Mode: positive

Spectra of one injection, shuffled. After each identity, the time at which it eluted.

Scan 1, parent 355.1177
strong [above 25% of base peak] | 151.039 [C8H7O3+], 175.075 [C11H11O2+ loss of C9H8O4], 203.070 [C12H11O3+ loss of C8H8O3]
medium [5-25%] | 115.055, 137.059 [C8H9O2+], 143.049 [C10H7O+], 152.043, 160.052 [C10H8O2+•], 171.045, 176.080, 204.075, 231.068, 235.075 [C16H11O2+ loss of C4H8O4], 263.070 [C17H11O3+ loss of C3H8O3], 267.100, 269.082 [C16H13O4+ loss of C4H6O2], 277.085 [C18H13O3+ loss of C2H6O3], 280.073, 283.098 [C17H15O4+ loss of C3H4O2], 294.091, 295.097 [C18H15O4+ loss of C2H4O2], 296.104, 297.075 [C17H13O5+ loss of C3H6O], 312.100 [C18H16O5+•], 323.093, 326.116, 327.122 [C19H19O5+ loss of CO], 340.095, 353.156, 355.117 [C20H19O6+ (precursor)]
weak [below 5%] | 207.081 [C15H11O+ loss of C5H8O5], 284.100, 311.093, 313.104
Interpretation: Likely formula C20H18O6 ([M+H]+, ion C20H19O6+). (p = 0.86). Retention 3.6 min.
Ranked candidates for C20H18O6 [M+H]+: Preussidone, COc1cc(C2=CC(=O)C(C)(c3ccc(O)c(OC)c3)C2=O)ccc1O (19%); COc1cc(C2Oc3c(OC)cc(C=CC=O)cc3C2C=O)ccc1O (8%); COc1cc(C=C(C=O)C(C=O)=Cc2ccc(O)c(OC)c2)ccc1O (5%); COc1cc(-c2oc(-c3ccc(O)c(OC)c3)c(C=O)c2C)ccc1O (in silico) (3%); none of these (65%)

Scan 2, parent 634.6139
strong [above 25% of base peak] | 250.253 [C17H32N+], 264.269 [C18H34N+]
medium [5-25%] | 236.238 [C16H30N+], 238.254 [C16H32N+], 251.258, 252.266, 265.271, 268.264 [C17H34NO+], 282.279 [C18H36NO+], 616.602 [C41H78NO2+ loss of H2O]
weak [below 5%] | 598.592 [C41H76NO+ loss of 2 H2O]
Interpretation: Cer 41:2;O2, C41H79NO3, [M+H]+; ceramide by its class-specific fragments. Retention 9.4 min.

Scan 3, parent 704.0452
strong [above 25% of base peak] | 644.009 [C18H18ClF3NO19+ loss of CH4N2O]
medium [5-25%] | 582.024, 602.016, 645.015
weak [below 5%] | 646.013
Interpretation: Ion C19H22ClF3N3O20+; neutral C19H21ClF3N3O20, RDBE 9; structure open. Retention 2.0 min.

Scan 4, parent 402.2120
strong [above 25% of base peak] | 202.108 [C9H16NO4+]
medium [5-25%] | 115.960, 123.117 [C9H15+], 133.970, 140.069, 145.049 [C6H9O4+], 164.985, 203.108 [C13H15O2+ loss of C6H17NO6], 402.210 [C19H32NO8+ (precursor)]
weak [below 5%] | 84.082 [C5H10N+], 355.959
Interpretation: Likely formula C19H31NO8 ([M+H]+, ion C19H32NO8+). (p = 0.95). Retention 2.4 min.
Ranked candidates for C19H31NO8 [M+H]+: CC1(C)CC(OC(=O)CCC(=O)O)CC(C)(C)N1CCOC(=O)CCC(=O)O (in silico) (22%); none of these (78%)

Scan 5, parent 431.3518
strong [above 25% of base peak] | 151.075 [C9H11O2+], 165.091 [C10H13O2+], 167.070 [C9H11O3+]
medium [5-25%] | 137.060 [C8H9O2+], 152.079, 165.055 [C9H9O3+], 168.075, 175.075 [C11H11O2+], 177.090 [C11H13O2+], 179.070 [C10H11O3+], 179.107 [C11H15O2+], 181.085, 189.092 [C12H13O2+], 193.086 [C11H13O3+], 203.106 [C13H15O2+], 207.102 [C12H15O3+], 217.122 [C14H17O2+], 221.117 [C13H17O3+], 431.351 [C28H47O3+ (precursor)]
weak [below 5%] | 159.082, 161.061, 161.096 [C11H13O+], 166.095, 175.112 [C12H15O+], 191.106 [C12H15O2+], 235.133 [C14H19O3+ loss of C14H28]
Interpretation: Best ion formula, uncertain: C28H47O3+. (p = 0.72). Retention 8.9 min.

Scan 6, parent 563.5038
strong [above 25% of base peak] | 83.086 [C6H11+], 95.086 [C7H11+], 109.102 [C8H13+], 135.117 [C10H15+], 149.133 [C11H17+], 163.147 [C12H19+], 247.243 [C18H31+], 265.253 [C18H33O+], 282.281, 285.278 [C18H37O2+], 310.311, 561.484
medium [5-25%] | 81.070 [C6H9+], 85.101 [C6H13+], 97.102 [C7H13+], 107.086 [C8H11+], 111.117 [C8H15+], 121.101 [C9H13+], 125.096 [C8H13O+], 129.091 [C7H13O2+], 137.132 [C10H17+], 139.112 [C9H15O+], 147.117 [C11H15+], 151.147 [C11H19+], 153.128, 161.135, 165.162, 167.142, 177.164 [C13H21+], 181.160, 191.180 [C14H23+], 245.225, 263.235, 267.267 [C18H35O+], 283.267, 531.515
Interpretation: The ion is C36H67O4+. (p = 0.97). Retention 9.3 min.

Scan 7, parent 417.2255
strong [above 25% of base peak] | 129.052 [C4H10NaO3+], 277.068 [C12H14NaO6+ loss of C10H20], 417.224 [C22H34NaO6+ (precursor)]
medium [5-25%] | 119.084, 155.069, 278.072
Interpretation: Likely formula C22H34O6 ([M+Na]+, ion C22H34NaO6+). Class: Benzene and substituted derivatives. (p = 0.95). Retention 5.5 min.
Ranked candidates for C22H34O6 [M+Na]+: CCCCCCCCCCOC(=O)c1ccccc1C(=O)OCCOCCO (48%); none of these (52%)

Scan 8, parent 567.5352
strong [above 25% of base peak] | 95.086 [C7H11+], 135.117 [C10H15+], 149.133 [C11H17+], 247.242 [C18H31+], 265.252 [C18H33O+], 285.279 [C18H37O2+]
medium [5-25%] | 81.070 [C6H9+], 83.086 [C6H11+], 85.102 [C6H13+], 97.065 [C6H9O+], 97.101 [C7H13+], 107.086 [C8H11+], 109.101 [C8H13+], 111.080 [C7H11O+], 111.117 [C8H15+], 121.101 [C9H13+], 123.118 [C9H15+], 125.096 [C8H13O+], 137.132 [C10H17+], 139.111 [C9H15O+], 151.147, 153.127 [C10H17O+], 163.148 [C12H19+], 167.143 [C11H19O+], 177.163 [C13H21+], 181.158 [C12H21O+], 248.245, 266.255, 267.268 [C18H35O+], 282.279, 283.267, 286.282, 303.290 [C18H39O3+], 310.312, 531.515 [C36H67O2+ loss of 2 H2O], 532.516
Interpretation: The ion is C36H71O4+. Class: Fatty Acyls. (p = 1.00). Retention 9.3 min.

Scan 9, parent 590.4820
strong [above 25% of base peak] | 142.938, 236.238 [C16H30N+], 264.269 [C18H34N+], 310.311 [C20H40NO+], 334.243
medium [5-25%] | 124.007 [C2H6NO3S+], 224.239, 237.242, 252.265, 254.247 [C16H32NO+], 282.279 [C18H36NO+], 309.327, 311.316, 327.337, 335.247, 348.260, 352.252 [C17H38NO4S+], 511.284, 572.484, 576.564, 587.547, 588.550
weak [below 5%] | 336.248, 353.255, 587.496
Interpretation: Likely formula C33H67NO5S ([M+H]+, ion C33H68NO5S+). (p = 0.91). Retention 8.0 min.

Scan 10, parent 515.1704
strong [above 25% of base peak] | 137.059 [C8H9O2+], 267.065 [C16H11O4+], 391.117 [C23H19O6+ loss of C7H8O2], 392.120
medium [5-25%] | 151.038, 239.070 [C15H11O3+], 240.075, 268.068, 359.129 [C23H19O4+ loss of C7H8O4], 376.090, 515.169 [C30H27O8+ (precursor)]
weak [below 5%] | 358.083, 359.055 [C21H11O6+ loss of C9H16O2]
Interpretation: Likely formula C30H26O8 ([M+H]+, ion C30H27O8+). (p = 0.96). Retention 3.5 min.
Ranked candidates for C30H26O8 [M+H]+: Gnetulin, COc1cc(C=C2c3cc(O)cc(O)c3C(c3ccc(O)c(OC)c3)C2c2cc(O)cc(O)c2)ccc1O (18%); Gneafricanin F, COc1cc(C2c3c(O)cc(O)cc3C3C(c4ccc(O)c(OC)c4)c4c(O)cc(O)cc4C23)ccc1O (15%); COc1cc(C2c3c(O)cc(O)cc3C3c4c(O)cc(O)cc4C2C3c2ccc(O)c(OC)c2)ccc1O (6%); none of these (61%)

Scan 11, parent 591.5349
strong [above 25% of base peak] | 121.101 [C9H13+], 135.117 [C10H15+], 149.133 [C11H17+], 163.148 [C12H19+], 236.238, 247.242 [C18H31+], 265.253 [C18H33O+], 311.295 [C20H39O2+]
medium [5-25%] | 83.086 [C6H11+], 95.085 [C7H11+], 97.101 [C7H13+], 107.086 [C8H11+], 109.101 [C8H13+], 111.079 [C7H11O+], 111.118 [C8H15+], 123.117 [C9H15+], 125.095 [C8H13O+], 125.131, 137.132 [C10H17+], 139.112 [C9H15O+], 151.148 [C11H19+], 153.128 [C10H17O+], 165.162, 167.144 [C11H19O+], 177.164 [C13H21+], 191.179 [C14H23+], 205.194, 245.228, 248.245, 250.253, 254.247, 264.267, 266.257, 308.294, 310.311, 312.297
Interpretation: The ion is C38H71O4+. (p = 0.94). Retention 9.5 min.
